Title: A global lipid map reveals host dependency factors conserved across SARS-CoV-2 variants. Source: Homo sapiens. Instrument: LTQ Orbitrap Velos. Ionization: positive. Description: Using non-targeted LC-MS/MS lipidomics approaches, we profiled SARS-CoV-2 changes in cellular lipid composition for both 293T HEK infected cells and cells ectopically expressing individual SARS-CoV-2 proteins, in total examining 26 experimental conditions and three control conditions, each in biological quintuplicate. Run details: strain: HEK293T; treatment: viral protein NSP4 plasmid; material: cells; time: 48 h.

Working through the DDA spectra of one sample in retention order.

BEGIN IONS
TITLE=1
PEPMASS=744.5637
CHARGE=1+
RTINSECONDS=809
184.074 4
244.228 14 C14H30NO2+
306.315 8 C21H40N+
324.326 16 C21H42NO+
532.512 9 C35H66NO2+
542.523 2
550.521 100 C35H68NO3+ (C6H10O7 lost)
568.530 4 C35H70NO4+ (C6H8O6 lost)
END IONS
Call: Ion C41H78NO10+, likely [M+H]+ of C41H77NO10; structure open. Class: Sphingolipids. Estimated probability 0.91.
Ranked candidates for C41H77NO10 [M+H]+: CCCCCCCCCCCCC(O)C(=O)NC(COC1OC(C(=O)O)C(O)C(O)C1O)C(O)CCCCCCCCCC1CC1CCCCCC 0.50; not listed 0.50

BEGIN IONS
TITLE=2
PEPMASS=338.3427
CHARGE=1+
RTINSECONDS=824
95.086 5 C7H11+
97.101 7 C7H13+
100.076 3 C5H10NO+
109.101 4 C8H13+
111.081 2 C7H11O+
111.117 5 C8H15+
114.092 5 C6H12NO+
121.102 3 C9H13+
123.117 3 C9H15+
125.097 2 C8H13O+
128.108 4 C7H14NO+
135.117 4 C10H15+
142.123 4 C8H16NO+ (C14H28 lost)
149.133 4 C11H17+ (C11H27NO lost)
153.128 2 C10H17O+ (C12H27N lost)
156.139 3 C9H18NO+ (C13H26 lost)
163.149 3 C12H19+ (C10H25NO lost)
170.154 2 C10H20NO+ (C12H24 lost)
198.186 2 C12H24NO+ (C10H20 lost)
303.306 12 C22H39+ (H2O + NH3 lost)
321.316 13 C22H41O+ (NH3 lost)
338.343 100 C22H44NO+ (precursor)
END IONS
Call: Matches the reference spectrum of FA 22:1 amide: C22H43NO, ion [M+H]+. The chain is known only by its carbons and double bonds. Compound class: fatty acid amide.

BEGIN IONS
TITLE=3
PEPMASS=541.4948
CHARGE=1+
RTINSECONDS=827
126.993 2
160.098 4
172.929 2
173.129 12 C8H17N2O2+
174.113 4 C8H16NO3+
191.139 11 C8H19N2O3+
195.134 2
240.233 100 C15H30NO+
253.264 3
271.276 6 C16H35N2O+
328.285 14 C19H38NO3+
341.317 25 C20H41N2O2+
342.266 3
342.301 22 C20H40NO3+ (C12H25NO lost)
355.296 27 C20H39N2O3+ (C12H26O lost)
359.327 41 C20H43N2O3+ (C12H22O lost)
373.306 12 C20H41N2O4+ (C12H24 lost)
375.387 2
523.486 4 C32H63N2O3+ (H2O lost)
531.909 3
537.312 3
541.491 9 C32H65N2O4+ (precursor)
END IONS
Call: Ion C32H65N2O4+, likely [M+H]+ of C32H64N2O4; structure open. Class: Fatty Acyls. Estimated probability 0.93.

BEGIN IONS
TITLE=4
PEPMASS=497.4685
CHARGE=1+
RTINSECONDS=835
116.070 6 C5H10NO2+
129.102 11 C6H13N2O+
130.087 15 C6H12NO2+
147.113 30 C6H15N2O2+
151.902 2
167.833 2
169.981 2
240.233 100 C15H30NO+
251.151 2
253.263 3
283.298 2
284.259 36 C17H34NO2+
297.291 58 C18H37N2O+
298.275 54 C18H36NO2+ (C12H25NO lost)
308.954 2
312.254 6 C18H34NO3+ (C12H27N lost)
315.301 83 C18H39N2O2+ (C12H22O lost)
323.994 4
329.281 25 C18H37N2O3+ (C12H24 lost)
497.467 12 C30H61N2O3+ (precursor)
END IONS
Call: Ion C30H61N2O3+, likely [M+H]+ of C30H60N2O3; structure open. Class: Fatty Acyls. Estimated probability 0.94.

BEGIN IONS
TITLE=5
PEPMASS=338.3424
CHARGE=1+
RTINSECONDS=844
95.086 7
97.101 14 C7H13+
100.076 6
109.101 6 C8H13+
111.081 4
111.117 10 C8H15+
114.092 9 C6H12NO+
121.101 5 C9H13+
123.117 5 C9H15+
125.133 4 C9H17+
128.107 7 C7H14NO+
135.117 8 C10H15+
142.123 6 C8H16NO+ (C14H28 lost)
149.133 7 C11H17+ (C11H27NO lost)
156.139 5 C9H18NO+ (C13H26 lost)
163.149 5 C12H19+ (C10H25NO lost)
170.154 4 C10H20NO+ (C12H24 lost)
184.170 4 C11H22NO+ (C11H22 lost)
212.201 4 C13H26NO+ (C9H18 lost)
303.305 24 C22H39+ (H2O + NH3 lost)
321.316 26 C22H41O+ (NH3 lost)
338.342 100 C22H44NO+ (precursor)
END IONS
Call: FA 22:1 amide, C22H43NO, [M+H]+ (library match). Double-bond position and branching are not determined.

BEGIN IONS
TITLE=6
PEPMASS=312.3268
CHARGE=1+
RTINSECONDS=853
102.091 1 C5H12NO+
121.101 1 C9H13+ (C11H29NO lost)
225.034 1
269.267 1
283.282 1
294.315 1 C20H40N+ (H2O lost)
312.327 100 C20H42NO+ (precursor)
END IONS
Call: The ion is C20H42NO+. Estimated probability 0.97.

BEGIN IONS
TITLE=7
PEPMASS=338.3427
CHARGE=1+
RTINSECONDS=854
95.086 5
97.101 11 C7H13+
100.076 5
109.101 5 C8H13+
111.081 3
111.117 7 C8H15+
114.092 7 C6H12NO+
121.101 4 C9H13+
123.117 3 C9H15+
125.096 3
128.107 5 C7H14NO+
135.117 6 C10H15+
142.123 4 C8H16NO+ (C14H28 lost)
149.133 5 C11H17+ (C11H27NO lost)
156.139 4 C9H18NO+ (C13H26 lost)
163.149 4 C12H19+ (C10H25NO lost)
170.154 3 C10H20NO+ (C12H24 lost)
184.170 3 C11H22NO+ (C11H22 lost)
198.185 3 C12H24NO+ (C10H20 lost)
303.305 17 C22H39+ (H2O + NH3 lost)
321.316 19 C22H41O+ (NH3 lost)
338.342 100 C22H44NO+ (precursor)
END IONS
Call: [M+H]+ of FA 22:1 amide, C22H43NO; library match, given at the level the spectrum supports. The chain is known only by its carbons and double bonds. Belongs to fatty acid amide.

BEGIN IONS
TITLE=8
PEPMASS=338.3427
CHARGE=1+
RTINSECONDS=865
95.086 5
97.101 8 C7H13+
100.076 3
109.101 4 C8H13+
111.081 3
111.117 6 C8H15+
114.092 5 C6H12NO+
121.101 3 C9H13+
123.117 3 C9H15+
125.097 2
128.107 5 C7H14NO+
135.117 4 C10H15+
139.112 3 C9H15O+ (C13H29N lost)
142.123 3 C8H16NO+ (C14H28 lost)
149.133 4 C11H17+ (C11H27NO lost)
156.139 3 C9H18NO+ (C13H26 lost)
163.149 3 C12H19+ (C10H25NO lost)
170.154 3 C10H20NO+ (C12H24 lost)
198.186 3 C12H24NO+ (C10H20 lost)
303.305 14 C22H39+ (H2O + NH3 lost)
321.316 16 C22H41O+ (NH3 lost)
338.342 100 C22H44NO+ (precursor)
END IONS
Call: Lipid FA 22:1 amide (C22H43NO, [M+H]+), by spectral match. Double-bond position and branching are not determined.

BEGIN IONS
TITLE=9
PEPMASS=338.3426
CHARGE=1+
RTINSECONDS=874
95.086 5 C7H11+
97.101 6 C7H13+
100.076 3 C5H10NO+
109.101 3 C8H13+
111.081 2 C7H11O+
111.117 5 C8H15+
114.091 4 C6H12NO+
121.101 2 C9H13+
123.117 2 C9H15+
125.096 2 C8H13O+
125.132 2 C9H17+
128.107 4 C7H14NO+
135.117 4 C10H15+
142.122 2 C8H16NO+ (C14H28 lost)
149.133 4 C11H17+ (C11H27NO lost)
156.139 2 C9H18NO+ (C13H26 lost)
163.148 3 C12H19+ (C10H25NO lost)
184.170 2 C11H22NO+ (C11H22 lost)
240.233 3 C15H30NO+ (C7H14 lost)
303.305 10 C22H39+ (H2O + NH3 lost)
321.316 12 C22H41O+ (NH3 lost)
338.342 100 C22H44NO+ (precursor)
END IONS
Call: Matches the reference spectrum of FA 22:1 amide: C22H43NO, ion [M+H]+.

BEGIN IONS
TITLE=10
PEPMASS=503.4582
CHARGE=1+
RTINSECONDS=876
94.065 26 C6H8N+
133.087 2
293.260 96 C18H33N2O+
321.291 100 C20H37N2O+ (C12H22O lost)
END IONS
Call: Ion C32H59N2O2+; neutral C32H58N2O2, RDBE 5; structure open.

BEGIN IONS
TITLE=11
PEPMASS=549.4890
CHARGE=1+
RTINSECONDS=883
93.070 6 C7H9+
95.086 41 C7H11+
97.101 24 C7H13+
107.086 4 C8H11+
109.101 28 C8H13+
111.117 12 C8H15+
121.102 15 C9H13+
123.117 16 C9H15+
135.117 12 C10H15+
137.133 9 C10H17+
149.133 6 C11H17+
151.149 4 C11H19+
163.149 3 C12H19+
211.206 11 C14H27O+
219.212 2 C16H27+
221.228 2 C16H29+
237.223 9
239.239 6
247.244 4
265.254 11 C18H33O+
329.753 2
549.490 100 C35H65O4+ (precursor)
END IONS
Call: Ion C35H65O4+, likely [M+H-H2O]+ of C35H66O5; structure open. Class: Glycerolipids. Estimated probability 0.91.

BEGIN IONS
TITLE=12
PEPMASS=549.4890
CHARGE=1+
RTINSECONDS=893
93.070 5 C7H9+
95.086 41 C7H11+
97.101 22 C7H13+
107.086 5 C8H11+
109.101 25 C8H13+
111.117 10 C8H15+
121.101 19 C9H13+
123.117 17 C9H15+
125.133 2 C9H17+
135.117 17 C10H15+
137.133 11 C10H17+
149.133 8 C11H17+
151.149 3 C11H19+
153.128 3 C10H17O+
163.149 3 C12H19+
211.207 2 C14H27O+
219.211 8 C16H27+
221.228 2 C16H29+
237.222 18 C16H29O+
239.238 14 C16H31O+
265.255 2
549.489 100 C35H65O4+ (precursor)
END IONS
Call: Ion C35H65O4+, likely [M+H-H2O]+ of C35H66O5; structure open. Class: Glycerolipids. Estimated probability 0.92.

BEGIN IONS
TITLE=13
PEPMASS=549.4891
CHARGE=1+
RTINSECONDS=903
93.070 5 C7H9+
95.086 38 C7H11+
97.101 22 C7H13+
99.080 3 C6H11O+
107.085 4 C8H11+
109.101 27 C8H13+
111.117 10 C8H15+
121.101 22 C9H13+
123.117 17 C9H15+
135.117 18 C10H15+
137.133 11 C10H17+
139.112 3 C9H15O+
149.133 7 C11H17+
151.149 4 C11H19+
191.180 4 C14H23+
209.190 7 C14H25O+
211.206 4 C14H27O+
219.211 8 C16H27+
237.222 13 C16H29O+
239.238 10 C16H31O+
377.400 4
549.489 100 C35H65O4+ (precursor)
END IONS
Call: The ion is C35H65O4+. Estimated probability 0.99.

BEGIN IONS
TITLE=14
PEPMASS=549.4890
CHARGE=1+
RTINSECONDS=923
93.070 5 C7H9+
95.086 37 C7H11+
97.102 21 C7H13+
107.085 4 C8H11+
109.101 25 C8H13+
111.081 4 C7H11O+
111.117 10 C8H15+
121.102 20 C9H13+
123.117 15 C9H15+
127.112 2 C8H15O+
135.117 19 C10H15+
137.133 11 C10H17+
139.112 3 C9H15O+
149.133 7 C11H17+
151.148 4 C11H19+
163.148 3 C12H19+
211.205 3 C14H27O+
219.212 10 C16H27+
237.222 22 C16H29O+
239.238 14 C16H31O+
313.273 4
549.489 100 C35H65O4+ (precursor)
END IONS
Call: The ion is C35H65O4+. Class: Glycerolipids. Estimated probability 0.99.

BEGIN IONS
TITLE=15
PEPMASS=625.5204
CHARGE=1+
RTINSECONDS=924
91.054 27 C7H7+
93.070 25 C7H9+
95.086 52 C7H11+
97.101 24 C7H13+
105.070 23 C8H9+
107.086 20 C8H11+
109.101 31 C8H13+
111.117 10 C8H15+
117.070 11 C9H9+
119.086 32 C9H11+
121.101 30 C9H13+
123.117 13 C9H15+
131.086 14 C10H11+
133.102 23 C10H13+
135.117 25 C10H15+
147.117 12 C11H15+
149.133 13 C11H17+
203.180 27 C15H23+
265.254 20 C18H33O+
339.290 100 C21H39O3+
393.301 10 C24H41O4+
625.521 54 C41H69O4+ (precursor)
END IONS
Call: Ion C41H69O4+, likely [M+H-H2O]+ of C41H70O5; structure open. Estimated probability 0.98.

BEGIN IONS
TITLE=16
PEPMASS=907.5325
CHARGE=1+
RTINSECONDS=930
265.009 4 C6H11NaO8P+
283.020 100 C6H13NaO9P+
339.290 8 C21H39O3+
441.238 3
625.520 11
647.502 13
907.530 2 C47H81NaO13P+ (precursor)
END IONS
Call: Ion C47H81NaO13P+, likely [M+Na]+ of C47H81O13P; structure open. Class: Glycerophospholipids. Estimated probability 0.98.

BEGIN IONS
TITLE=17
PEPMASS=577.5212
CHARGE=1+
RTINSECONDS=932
93.070 4 C7H9+
95.086 36 C7H11+
97.101 21 C7H13+
107.086 4 C8H11+
109.101 27 C8H13+
111.081 2 C7H11O+
111.117 11 C8H15+
121.102 16 C9H13+
123.117 16 C9H15+
125.133 3 C9H17+
135.117 14 C10H15+
137.133 9 C10H17+
149.133 9 C11H17+
151.149 4 C11H19+
163.148 3 C12H19+
219.211 3 C16H27+
237.222 5 C16H29O+
239.238 11 C16H31O+
247.242 6 C18H31+
265.253 14 C18H33O+
267.268 3 C18H35O+
577.520 100 C37H69O4+ (precursor)
END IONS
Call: The ion is C37H69O4+. Class: Glycerolipids. Estimated probability 1.00.

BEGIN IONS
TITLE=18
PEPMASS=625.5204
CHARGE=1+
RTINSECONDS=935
91.054 22 C7H7+
93.070 23 C7H9+
95.086 53 C7H11+
97.101 30 C7H13+
105.070 22 C8H9+
107.086 21 C8H11+
109.101 28 C8H13+
119.086 37 C9H11+
121.101 27 C9H13+
123.117 9 C9H15+
131.086 16 C10H11+
133.102 28 C10H13+
135.117 25 C10H15+
145.101 10 C11H13+
147.118 11 C11H15+
149.133 10 C11H17+
203.180 21 C15H23+
247.242 8 C18H31+
265.253 19 C18H33O+
339.290 100 C21H39O3+
393.300 12 C24H41O4+
625.521 53 C41H69O4+ (precursor)
END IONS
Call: Ion C41H69O4+, likely [M+H-H2O]+ of C41H70O5; structure open. Estimated probability 0.98.

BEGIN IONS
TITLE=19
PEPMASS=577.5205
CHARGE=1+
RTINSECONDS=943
95.086 45 C7H11+
97.065 2 C6H9O+
97.101 26 C7H13+
100.002 4
107.086 6 C8H11+
109.101 24 C8H13+
111.117 12 C8H15+
121.102 18 C9H13+
123.117 19 C9H15+
135.117 18 C10H15+
137.133 7 C10H17+
149.133 12 C11H17+
151.148 6 C11H19+
163.149 4 C12H19+
219.212 7 C16H27+
237.222 15 C16H29O+
239.237 7 C16H31O+
247.243 4 C18H31+
265.253 9 C18H33O+
267.268 7 C18H35O+
288.227 3
577.520 100 C37H69O4+ (precursor)
END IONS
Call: The ion is C37H69O4+. Estimated probability 1.00.

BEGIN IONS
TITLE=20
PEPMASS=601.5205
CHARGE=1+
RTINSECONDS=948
93.070 20 C7H9+
95.086 99 C7H11+
97.102 36 C7H13+
105.070 7 C8H9+
107.086 20 C8H11+
109.102 48 C8H13+
111.117 15 C8H15+
119.086 11 C9H11+
121.102 41 C9H13+
123.117 24 C9H15+
133.102 9 C10H13+
135.117 34 C10H15+
137.133 18 C10H17+
147.117 8 C11H15+
149.133 22 C11H17+
151.149 8 C11H19+
161.133 13 C12H17+
245.228 9 C18H29+
247.244 9
263.236 13
265.253 21 C18H33O+
601.521 100 C39H69O4+ (precursor)
END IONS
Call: Ion C39H69O4+, likely [M+H-H2O]+ of C39H70O5; structure open. Class: Glycerolipids. Estimated probability 0.92.
